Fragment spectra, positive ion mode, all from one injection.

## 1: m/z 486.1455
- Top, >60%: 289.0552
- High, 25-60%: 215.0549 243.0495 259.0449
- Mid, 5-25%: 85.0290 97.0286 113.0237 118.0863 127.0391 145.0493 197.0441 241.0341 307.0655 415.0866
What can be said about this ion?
Formula only (level 4): ion C17H28NO15+; adduct uncertain. Elutes at 115 s.
Peak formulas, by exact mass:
- 415.0866 = C17H19O12+ (H9NO3 lost)
- 307.0655 = C11H15O10+
- 289.0552 = C11H13O9+
- 259.0449 = C10H11O8+
- 243.0495 = C10H11O7+
- 241.0341 = C10H9O7+
- 215.0549 = C9H11O6+
- 197.0441 = C9H9O5+
- 145.0493 = C6H9O4+
- 127.0391 = C6H7O3+
- 118.0863 = C5H12NO2+
- 113.0237 = C5H5O3+
- 97.0286 = C5H5O2+
- 85.0290 = C4H5O2+

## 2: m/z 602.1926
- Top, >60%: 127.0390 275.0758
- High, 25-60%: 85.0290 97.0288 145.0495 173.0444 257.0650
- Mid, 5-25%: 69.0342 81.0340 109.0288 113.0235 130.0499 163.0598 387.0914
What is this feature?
Ion C22H36NO18+, likely [M+NH4]+ of C22H32O18; structure open. Elutes at 147 s.
Peak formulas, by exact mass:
- 275.0758 = C11H15O8+
- 257.0650 = C11H13O7+
- 173.0444 = C7H9O5+
- 163.0598 = C6H11O5+
- 145.0495 = C6H9O4+
- 127.0390 = C6H7O3+
- 113.0235 = C5H5O3+
- 109.0288 = C6H5O2+
- 97.0288 = C5H5O2+
- 85.0290 = C4H5O2+
- 81.0340 = C5H5O+
- 69.0342 = C4H5O+

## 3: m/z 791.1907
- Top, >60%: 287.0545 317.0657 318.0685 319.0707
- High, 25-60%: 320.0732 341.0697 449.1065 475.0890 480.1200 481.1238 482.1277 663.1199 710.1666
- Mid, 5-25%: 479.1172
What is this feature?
Unknown. Elutes at 221 s.

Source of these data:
Sample origin: Strophostyles helvola
Instrument: Orbitrap Fusion
Setting: botanical garden, adult live plants
Study: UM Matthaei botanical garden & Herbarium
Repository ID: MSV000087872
